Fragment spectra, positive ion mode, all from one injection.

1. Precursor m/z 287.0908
strong (> 40 %):
147.044 [C9H7O2+] / 167.034 [C8H7O4+] / 287.091 [C16H15O5+ (precursor)]
weak (≤ 10 %):
119.049 [C8H7O+] / 123.044 [C7H7O2+] / 148.047 / 168.037 / 185.045
ID: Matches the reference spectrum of Sakuranetin. Formula C16H14O5, ion [M+H]+, structure COc1cc(O)c2c(c1)OC(c1ccc(O)cc1)CC2=O. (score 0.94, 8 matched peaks). Elutes at 268 s.

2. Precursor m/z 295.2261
strong (> 40 %):
137.060 [C8H9O2+]
medium (10–40 %):
57.070 [C4H9+] / 67.055 [C5H7+] / 81.070 [C6H9+] / 93.070 [C7H9+] / 95.085 [C7H11+] / 107.087 / 109.101 [C8H13+] / 111.044 [C6H7O2+] / 121.101 [C9H13+] / 133.102 [C10H13+] / 135.117 [C10H15+] / 145.101 [C11H13+] / 151.112 [C10H15O+] / 231.174 [C16H23O+ loss of C2H8O2] / 277.184 / 277.220 / 279.232
ID: Composition C18H31O3+; not identified further. Estimated probability 1.00. Elutes at 267 s.

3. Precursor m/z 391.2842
strong (> 40 %):
149.023 [C8H5O3+] / 355.263 [C24H35O2+ loss of 2 H2O]
medium (10–40 %):
57.070 [C4H9+] / 71.086 [C5H11+] / 147.117 [C11H15+] / 159.117 [C12H15+] / 161.132 [C12H17+] / 167.034 [C8H7O4+] / 356.266 / 357.278 / 373.274 [C24H37O3+ loss of H2O]
weak (≤ 10 %):
81.070 [C6H9+] / 105.070 [C8H9+] / 133.101 [C10H13+] / 145.101 [C11H13+] / 150.027 / 213.164 [C16H21+] / 337.252 [C24H33O+ loss of 3 H2O]
ID: Composition C24H39O4+; not identified further. Likely class: Steroids and steroid derivatives. Estimated probability 1.00. Elutes at 266 s.

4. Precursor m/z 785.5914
strong (> 40 %):
357.279 [C24H37O2+]
medium (10–40 %):
81.070 [C6H9+] / 135.117 [C10H15+] / 161.132 [C12H17+] / 221.153 [C14H21O2+] / 358.282
weak (≤ 10 %):
95.087 [C7H11+] / 107.086 [C8H11+] / 121.101 [C9H13+] / 133.103 / 147.119 / 149.133 [C11H17+] / 175.148 [C13H19+] / 181.125 / 189.164 [C14H21+] / 215.183 / 275.200 [C18H27O2+] / 339.268 [C24H35O+]
ID: Composition C48H81O8+; not identified further. Likely class: Steroids and steroid derivatives. Estimated probability 1.00. Elutes at 273 s.
Possible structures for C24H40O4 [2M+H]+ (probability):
  Hyodeoxycholic acid, CC(CCC(=O)O)C1CCC2C3CC(O)C4CC(O)CCC4(C)C3CCC12C: 0.30
  ChenoDeoxyCholic acid, CC(CCC(=O)O)C1CCC2C3C(O)CC4CC(O)CCC4(C)C3CCC12C: 0.12
  CC(CCC(=O)O)C1CCC2C3CCC4CC(O)CCC4(C)C3C(O)CC12C: 0.04
  none of these: 0.54

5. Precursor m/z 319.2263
strong (> 40 %):
255.210 [C19H27+ loss of CH2O2 + H2O] / 273.221 [C19H29O+ loss of CH2O2] / 301.215 [C20H29O2+ loss of H2O] / 319.226 [C20H31O3+ (precursor)]
medium (10–40 %):
81.070 [C6H9+] / 107.086 [C8H11+] / 109.103 / 123.117 [C9H15+] / 133.101 [C10H13+] / 147.117 [C11H15+] / 151.112 [C10H15O+] / 163.112 [C11H15O+] / 193.123 [C12H17O2+] / 199.148 [C15H19+] / 245.226 [C18H29+ loss of C2H2O3] / 256.214 / 274.224 / 302.224 [C20H30O2+•]
ID: Composition C20H31O3+; not identified further. Likely class: Prenol lipids. Estimated probability 1.00. Elutes at 268 s.

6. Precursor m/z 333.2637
strong (> 40 %):
67.055 [C5H7+] / 81.070 [C6H9+] / 95.085 [C7H11+] / 109.101 [C8H13+] / 279.232 [C18H31O2+ loss of 3 H2O]
medium (10–40 %):
57.070 [C4H9+] / 69.070 [C5H9+] / 85.101 [C6H13+] / 107.087 / 113.096 [C7H13O+] / 121.101 [C9H13+] / 123.117 [C9H15+] / 127.112 [C8H15O+] / 133.101 [C10H13+] / 135.117 [C10H15+] / 147.117 [C11H15+] / 187.136 / 280.235
ID: C18H37O5+; most likely C18H36O5 as [M+H]+. No structure assigned. Likely class: Fatty Acyls. Estimated probability 0.95. Elutes at 269 s.
Possible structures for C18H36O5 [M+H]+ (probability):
  CCCCCC(O)C(O)CC(O)CCCCCCCCC(=O)O (in silico): 0.05
  9,10,13-trihydroxystearic acid, CCCCCC(O)CCC(O)C(O)CCCCCCCC(=O)O: 0.04
  9,12,13-trihydroxyoctadecanoic acid, CCCCCC(O)C(O)CCC(O)CCCCCCCC(=O)O (in silico): 0.03
  none of these: 0.88

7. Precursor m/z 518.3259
strong (> 40 %):
518.327 [C26H49NO7P+ (precursor)]
medium (10–40 %):
126.024 / 184.074 [C5H15NO4P+] / 367.300
weak (≤ 10 %):
81.071 [C6H9+] / 95.086 [C7H11+] / 104.108 / 107.087 / 109.101 [C8H13+] / 119.087 / 121.103 / 159.119 / 161.135 / 201.167 / 385.310 / 395.294 [C20H44O5P+] / 464.285 / 465.286
ID: Fragments are those of a lysophosphatidylcholine. Mass fits LPC 18:3, C26H48NO7P, as [M+H]+. Elutes at 271 s.

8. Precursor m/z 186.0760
strong (> 40 %):
84.044 [C4H6NO+] / 88.022 / 126.055 [C6H8NO2+ loss of C2H4O2]
medium (10–40 %):
55.935 / 83.086 [C6H11+] / 98.061 [C5H8NO+ loss of C3H4O3] / 144.068 / 163.940 / 181.951 / 186.077 [C8H12NO4+ (precursor)]
weak (≤ 10 %):
84.961 / 85.029 [C4H5O2+] / 90.949 / 123.947 / 127.060 / 128.953 / 146.963 / 168.067
ID: Composition C8H12NO4+; not identified further. Estimated probability 0.95. Elutes at 274 s.

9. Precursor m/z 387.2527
strong (> 40 %):
369.242 [C24H33O3+ loss of H2O]
medium (10–40 %):
97.065 [C6H9O+] / 155.086 [C12H11+] / 173.096 [C12H13O+] / 183.117 [C14H15+] / 197.133 [C15H17+] / 210.140 [C16H18+•] / 311.200 [C21H27O2+ loss of C3H8O2] / 312.203 / 351.232 [C24H31O2+ loss of 2 H2O] / 370.246 / 387.253 [C24H35O4+ (precursor)]
weak (≤ 10 %):
95.086 [C7H11+] / 157.101 [C12H13+] / 169.101 [C13H13+] / 209.133 [C16H17+] / 211.148 [C16H19+] / 333.221 [C24H29O+ loss of 3 H2O]
ID: Composition C24H35O4+; not identified further. Likely class: Steroids and steroid derivatives. Estimated probability 1.00. Elutes at 272 s.
Possible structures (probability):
  12alpha-hydroxy-3-oxochola-4,6-dien-24-oate, CC(CCC(=O)O)C1CCC2C3C=CC4=CC(=O)CCC4(C)C3CC(O)C12C as [M+H]+: 0.30
  7alpha,12alpha-dihydroxy-3-oxochol-4-en-24-oate, CC(CCC(=O)O)C1CCC2C3C(O)CC4=CC(=O)CCC4(C)C3CC(O)C12C as [M+H-H2O]+: 0.05
  none of these: 0.65

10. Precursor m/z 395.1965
strong (> 40 %):
289.154 [C16H21N2O3+]
medium (10–40 %):
107.049 [C7H7O+] / 229.133 [C14H17N2O+] / 290.157 / 395.197 [C23H27N2O4+ (precursor)]
weak (≤ 10 %):
81.070 [C6H9+] / 152.071 [C8H10NO2+] / 157.101 [C12H13+] / 230.137 / 271.144 [C16H19N2O2+] / 273.123 / 288.146
ID: C23H27N2O4+; most likely C23H26N2O4 as [M+H]+. No structure assigned. Estimated probability 0.97. Elutes at 270 s.

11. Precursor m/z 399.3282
strong (> 40 %):
95.085 [C7H11+] / 109.103 / 381.315 [C27H41O+ loss of H2O] / 399.327 [C27H43O2+ (precursor)]
medium (10–40 %):
67.055 [C5H7+] / 71.086 [C5H11+] / 81.070 [C6H9+] / 107.086 [C8H11+] / 121.101 [C9H13+] / 129.055 / 133.101 [C10H13+] / 135.117 [C10H15+] / 145.101 [C11H13+] / 147.117 [C11H15+] / 159.117 [C12H15+] / 173.135 / 253.196 [C19H25+] / 382.319
ID: Composition C27H43O2+; not identified further. Likely class: Steroids and steroid derivatives. Estimated probability 1.00. Elutes at 266 s.

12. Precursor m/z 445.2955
strong (> 40 %):
427.285 [C27H39O4+ loss of H2O]
medium (10–40 %):
95.086 [C7H11+] / 133.065 [C9H9O+] / 155.085 [C12H11+] / 157.101 [C12H13+] / 173.096 [C12H13O+] / 183.117 [C14H15+] / 209.136 / 210.140 [C16H18+•] / 369.243 [C24H33O3+ loss of C3H8O2] / 428.288 / 445.295 [C27H41O5+ (precursor)]
weak (≤ 10 %):
81.070 [C6H9+] / 145.101 [C11H13+] / 169.101 [C13H13+] / 211.148 [C16H19+] / 351.232 [C24H31O2+ loss of C3H10O3] / 409.275 [C27H37O3+ loss of 2 H2O]
ID: Composition C27H41O5+; not identified further. Likely class: Steroids and steroid derivatives. Estimated probability 1.00. Elutes at 275 s.

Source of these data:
Species: Mus musculus
MS platform: Q-Exactive
Preparation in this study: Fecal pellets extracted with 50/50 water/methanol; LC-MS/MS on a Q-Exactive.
Genotype: LDLR knockout
Cage: 1
Latitude and longitude as deposited: 32.84 N, 117.26 W
Treatment: intermittent hypoxia (IHH)
Setting: In chamber
Material: feces
Dose: 8 weeks
Extract: 50/50 water/methanol
Time: collection 17
Medium: high-fat diet
Data set: Mouse Fecal Metabolites
